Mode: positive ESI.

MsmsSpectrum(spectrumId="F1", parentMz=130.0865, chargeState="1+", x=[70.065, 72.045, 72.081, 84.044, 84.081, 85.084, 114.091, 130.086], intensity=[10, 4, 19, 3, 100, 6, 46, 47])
Likely formula C6H11NO2 ([M+H]+, ion C6H12NO2+). Likely class: Carboxylic acids and derivatives. Estimated probability 0.98. Retention time: 0.3 min.
Chance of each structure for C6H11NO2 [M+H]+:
- Pipecolic acid, O=C(O)C1CCCCN1, p=0.17
- 2-iminohexanoic acid, CCCCC(=N)C(=O)O, p=0.04
- none of these, p=0.79
Assigned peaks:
- m/z 70.065 C4H8N+
- m/z 72.081 C4H10N+
- m/z 84.081 C5H10N+
- m/z 130.086 precursor

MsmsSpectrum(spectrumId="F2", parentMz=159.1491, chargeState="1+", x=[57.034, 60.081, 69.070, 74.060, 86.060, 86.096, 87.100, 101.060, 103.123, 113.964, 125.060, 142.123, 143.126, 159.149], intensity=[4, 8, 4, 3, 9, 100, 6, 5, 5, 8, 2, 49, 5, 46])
C8H18N2O, seen as [M+H]+. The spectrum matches C3:0 Cadaverine, C(C)C(=O)NCCCCCN (MSI level 2). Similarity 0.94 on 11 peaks. Retention time: 0.3 min.
Assigned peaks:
- m/z 57.034 C3H5O+
- m/z 60.081 C3H10N+
- m/z 69.070 C5H9+
- m/z 74.060 C3H8NO+
- m/z 86.060 C4H8NO+ from *CNC(=O)CC
- m/z 86.096 C5H12N+ from *CCCCCN
- m/z 103.123 C5H15N2+ from *NCCCCCN
- m/z 142.123 C8H16NO+
- m/z 159.149 precursor

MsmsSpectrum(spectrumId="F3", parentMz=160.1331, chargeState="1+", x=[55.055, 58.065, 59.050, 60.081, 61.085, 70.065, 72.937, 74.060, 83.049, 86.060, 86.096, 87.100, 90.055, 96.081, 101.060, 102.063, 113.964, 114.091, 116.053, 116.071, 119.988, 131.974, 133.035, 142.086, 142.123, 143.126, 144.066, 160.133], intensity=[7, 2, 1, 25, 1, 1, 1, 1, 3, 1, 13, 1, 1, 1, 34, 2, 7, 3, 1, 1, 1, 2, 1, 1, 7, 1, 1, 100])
Composition C8H18NO2+; not identified further. Estimated probability 1.00. Retention time: 0.3 min.
Assigned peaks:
- m/z 55.055 C4H7+
- m/z 58.065 C3H8N+
- m/z 60.081 C3H10N+
- m/z 70.065 C4H8N+
- m/z 83.049 C5H7O+
- m/z 86.096 C5H12N+
- m/z 96.081 C6H10N+
- m/z 101.060 C5H9O2+
- m/z 114.091 C6H12NO+
- m/z 142.123 C8H16NO+
- m/z 160.133 precursor

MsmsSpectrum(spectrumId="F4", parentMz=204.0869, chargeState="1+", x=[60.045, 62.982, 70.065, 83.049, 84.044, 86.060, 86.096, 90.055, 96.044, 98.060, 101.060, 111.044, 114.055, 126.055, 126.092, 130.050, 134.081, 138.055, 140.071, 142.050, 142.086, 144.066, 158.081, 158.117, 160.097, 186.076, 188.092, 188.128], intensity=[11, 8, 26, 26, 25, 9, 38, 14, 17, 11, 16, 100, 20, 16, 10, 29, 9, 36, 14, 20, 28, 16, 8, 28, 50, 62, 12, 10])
Composition C8H14NO5+; not identified further. Estimated probability 1.00. Retention time: 0.4 min.
Assigned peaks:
- m/z 60.045 C2H6NO+
- m/z 70.065 C4H8N+
- m/z 83.049 C5H7O+
- m/z 84.044 C4H6NO+
- m/z 86.060 C4H8NO+
- m/z 86.096 C5H12N+
- m/z 90.055 C3H8NO2+
- m/z 96.044 C5H6NO+
- m/z 98.060 C5H8NO+
- m/z 101.060 C5H9O2+
- m/z 111.044 C6H7O2+
- m/z 114.055 C5H8NO2+
- m/z 126.055 C6H8NO2+
- m/z 126.092 C7H12NO+
- m/z 130.050 C5H8NO3+
- m/z 134.081 C5H12NO3+
- m/z 138.055 C7H8NO2+
- m/z 140.071 C7H10NO2+
- m/z 142.050 C6H8NO3+
- m/z 142.086 C7H12NO2+
- m/z 144.066 C6H10NO3+
- m/z 158.081 C7H12NO3+
- m/z 160.097 C7H14NO3+
- m/z 186.076 C8H12NO4+

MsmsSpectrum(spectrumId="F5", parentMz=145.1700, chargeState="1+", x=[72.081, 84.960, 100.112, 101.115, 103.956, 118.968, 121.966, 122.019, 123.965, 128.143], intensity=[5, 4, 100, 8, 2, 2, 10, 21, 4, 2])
Likely formula C8H20N2 ([M+H]+, ion C8H21N2+). Likely class: Organonitrogen compounds. Estimated probability 0.92. Retention time: 0.1 min.
Chance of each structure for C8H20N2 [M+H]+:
- N,N'-diethylbutane-1,4-diamine, CCNCCCCNCC, p=0.17
- none of these, p=0.83
Assigned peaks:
- m/z 72.081 C4H10N+
- m/z 100.112 C6H14N+

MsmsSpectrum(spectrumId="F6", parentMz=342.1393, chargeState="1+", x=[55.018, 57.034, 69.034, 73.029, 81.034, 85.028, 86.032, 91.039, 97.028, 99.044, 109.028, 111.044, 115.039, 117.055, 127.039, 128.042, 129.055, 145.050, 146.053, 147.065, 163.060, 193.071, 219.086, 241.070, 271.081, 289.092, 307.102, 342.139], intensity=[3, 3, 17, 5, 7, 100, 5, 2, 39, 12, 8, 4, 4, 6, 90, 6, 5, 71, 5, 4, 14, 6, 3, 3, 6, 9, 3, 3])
Likely formula C12H20O10 ([M+NH4]+, ion C12H24NO10+). Estimated probability 0.97. Retention time: 0.3 min.
Chance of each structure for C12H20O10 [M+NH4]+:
- bis-fructose 2',1:2,1'-dianhydride, OCC1OC2(COC3(CO2)OC(CO)C(O)C3O)C(O)C1O, p=0.11
- OCC1OC(O)C(O)C(O)C1OC1OC2COC(C2O)C1O, p=0.10
- OCC1OC2OCC3(OCC(O)C(O)C3O)OC2C(O)C1O, p=0.10
- OCC1OC2OC3C(OC(CO)C(O)C3O)OC2C(O)C1O, p=0.10
- OCC1OC2OCC3(OC(CO)C(O)C3O)OC2C(O)C1O, p=0.09
- none of these, p=0.50
Assigned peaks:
- m/z 69.034 C4H5O+
- m/z 73.029 C3H5O2+
- m/z 81.034 C5H5O+
- m/z 85.028 C4H5O2+
- m/z 97.028 C5H5O2+
- m/z 99.044 C5H7O2+
- m/z 109.028 C6H5O2+
- m/z 117.055 C5H9O3+
- m/z 127.039 C6H7O3+
- m/z 129.055 C6H9O3+
- m/z 145.050 C6H9O4+
- m/z 147.065 C6H11O4+
- m/z 163.060 C6H11O5+
- m/z 193.071 C7H13O6+
- m/z 271.081 C12H15O7+
- m/z 289.092 C12H17O8+
- m/z 342.139 precursor

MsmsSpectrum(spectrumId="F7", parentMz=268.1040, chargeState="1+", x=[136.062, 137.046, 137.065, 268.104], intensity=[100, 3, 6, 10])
Best structure, with high confidence: Adenosine, Nc1ncnc2c1ncn2C1OC(CO)C(O)C1O (C10H13N5O4, [M+H]+). Likely class: Purine nucleosides. Estimated probability 0.92. Retention time: 0.3 min.
Chance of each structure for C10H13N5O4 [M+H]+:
- Adenosine, Nc1ncnc2c1ncn2C1OC(CO)C(O)C1O, p=0.92
- none of these, p=0.08
Assigned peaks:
- m/z 136.062 C5H6N5+ protonated adenine
- m/z 268.104 precursor

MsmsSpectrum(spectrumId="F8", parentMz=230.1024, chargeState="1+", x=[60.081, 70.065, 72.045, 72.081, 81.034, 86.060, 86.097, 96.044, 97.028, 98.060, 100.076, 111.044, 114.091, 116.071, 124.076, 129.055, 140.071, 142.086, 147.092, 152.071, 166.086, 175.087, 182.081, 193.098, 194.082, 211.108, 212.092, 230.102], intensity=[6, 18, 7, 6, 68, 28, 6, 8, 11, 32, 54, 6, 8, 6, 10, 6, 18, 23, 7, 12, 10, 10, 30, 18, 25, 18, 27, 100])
Composition C10H16NO5+; not identified further. Estimated probability 0.99. Retention time: 0.4 min.
Assigned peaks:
- m/z 60.081 C3H10N+
- m/z 70.065 C4H8N+
- m/z 72.045 C3H6NO+
- m/z 72.081 C4H10N+
- m/z 81.034 C5H5O+
- m/z 86.060 C4H8NO+
- m/z 86.097 C5H12N+
- m/z 96.044 C5H6NO+
- m/z 97.028 C5H5O2+
- m/z 98.060 C5H8NO+
- m/z 100.076 C5H10NO+
- m/z 111.044 C6H7O2+
- m/z 114.091 C6H12NO+
- m/z 116.071 C5H10NO2+
- m/z 124.076 C7H10NO+
- m/z 129.055 C6H9O3+
- m/z 140.071 C7H10NO2+
- m/z 142.086 C7H12NO2+
- m/z 152.071 C8H10NO2+
- m/z 166.086 C9H12NO2+
- m/z 182.081 C9H12NO3+
- m/z 194.082 C10H12NO3+
- m/z 212.092 C10H14NO4+
- m/z 230.102 precursor

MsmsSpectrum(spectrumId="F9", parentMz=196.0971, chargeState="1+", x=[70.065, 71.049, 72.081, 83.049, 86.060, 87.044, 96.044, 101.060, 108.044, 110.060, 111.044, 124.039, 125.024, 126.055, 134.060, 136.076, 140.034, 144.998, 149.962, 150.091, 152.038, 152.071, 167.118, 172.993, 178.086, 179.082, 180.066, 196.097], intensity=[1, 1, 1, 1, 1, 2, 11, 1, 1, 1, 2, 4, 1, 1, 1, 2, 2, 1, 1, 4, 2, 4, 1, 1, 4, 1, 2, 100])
Composition C10H14NO3+; not identified further. Estimated probability 0.98. Retention time: 0.3 min.
Assigned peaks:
- m/z 70.065 C4H8N+
- m/z 71.049 C4H7O+
- m/z 72.081 C4H10N+
- m/z 83.049 C5H7O+
- m/z 86.060 C4H8NO+
- m/z 87.044 C4H7O2+
- m/z 96.044 C5H6NO+
- m/z 101.060 C5H9O2+
- m/z 108.044 C6H6NO+
- m/z 110.060 C6H8NO+
- m/z 111.044 C6H7O2+
- m/z 124.039 C6H6NO2+
- m/z 125.024 C6H5O3+
- m/z 126.055 C6H8NO2+
- m/z 134.060 C8H8NO+
- m/z 136.076 C8H10NO+
- m/z 140.034 C6H6NO3+
- m/z 150.091 C9H12NO+
- m/z 152.071 C8H10NO2+
- m/z 178.086 C10H12NO2+
- m/z 180.066 C9H10NO3+
- m/z 196.097 precursor

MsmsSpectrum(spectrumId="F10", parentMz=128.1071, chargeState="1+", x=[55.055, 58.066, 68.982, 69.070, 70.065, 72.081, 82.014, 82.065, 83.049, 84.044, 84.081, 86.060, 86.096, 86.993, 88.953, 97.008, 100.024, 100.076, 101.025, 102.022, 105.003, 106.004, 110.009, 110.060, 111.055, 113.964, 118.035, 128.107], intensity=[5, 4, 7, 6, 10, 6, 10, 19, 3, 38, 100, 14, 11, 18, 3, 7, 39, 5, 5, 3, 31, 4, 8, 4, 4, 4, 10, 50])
Composition C7H14NO+; not identified further. Estimated probability 0.99. Retention time: 0.3 min.
Assigned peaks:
- m/z 55.055 C4H7+
- m/z 58.066 C3H8N+
- m/z 69.070 C5H9+
- m/z 70.065 C4H8N+
- m/z 72.081 C4H10N+
- m/z 82.065 C5H8N+
- m/z 84.044 C4H6NO+
- m/z 84.081 C5H10N+
- m/z 86.060 C4H8NO+
- m/z 86.096 C5H12N+
- m/z 100.076 C5H10NO+
- m/z 128.107 precursor

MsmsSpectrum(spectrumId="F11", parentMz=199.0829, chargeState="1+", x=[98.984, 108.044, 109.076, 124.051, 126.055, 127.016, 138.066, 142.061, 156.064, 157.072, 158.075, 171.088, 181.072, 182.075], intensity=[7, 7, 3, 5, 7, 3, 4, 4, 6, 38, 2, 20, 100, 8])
Likely formula C7H10N4O3 ([M+H]+, ion C7H11N4O3+). Likely class: Organonitrogen compounds. Estimated probability 1.00. Retention time: 0.3 min.
Chance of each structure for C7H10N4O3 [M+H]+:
- 5-Acetylamino-6-amino-3-methyluracil, CC(=O)Nc1c(N)[nH]c(=O)n(C)c1=O, p=0.30
- 6-amino-5[N-methylformylamino]-1-methyluracil, CC(=O)Nc1c(O)nc(=O)n(C)c1N, p=0.05
- Cn1c(=O)[nH]c(N)c(NCC=O)c1=O, p=0.05
- 6-Amino-5-formamido-1,3-dimethyluracil, Cn1c(N)c(NC=O)c(=O)n(C)c1=O, p=0.03
- none of these, p=0.57
Assigned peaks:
- m/z 108.044 C6H6NO+
- m/z 124.051 C5H6N3O+
- m/z 126.055 C6H8NO2+
- m/z 157.072 C5H9N4O2+
- m/z 171.088 C6H11N4O2+
- m/z 181.072 C7H9N4O2+

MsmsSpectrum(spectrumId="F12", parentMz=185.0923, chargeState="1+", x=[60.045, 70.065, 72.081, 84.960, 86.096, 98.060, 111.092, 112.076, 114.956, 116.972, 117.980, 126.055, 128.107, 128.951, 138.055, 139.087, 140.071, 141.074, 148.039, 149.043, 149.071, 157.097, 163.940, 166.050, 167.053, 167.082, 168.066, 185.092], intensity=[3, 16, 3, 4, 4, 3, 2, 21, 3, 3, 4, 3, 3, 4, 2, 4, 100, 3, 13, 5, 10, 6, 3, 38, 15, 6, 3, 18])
Composition C8H13N2O3+; not identified further. Estimated probability 0.99. Retention time: 0.4 min.
Assigned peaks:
- m/z 70.065 C4H8N+
- m/z 112.076 C6H10NO+
- m/z 140.071 C7H10NO2+
- m/z 149.071 C8H9N2O+
- m/z 157.097 C7H13N2O2+
- m/z 167.082 C8H11N2O2+
- m/z 185.092 precursor

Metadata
Organism: Homo sapiens
Mass spectrometer: Q Exactive
Method: positive mode, Q Exactive
Material: stool
Clinical group: schizophrenia
Data set: Schizophrenia and aging study
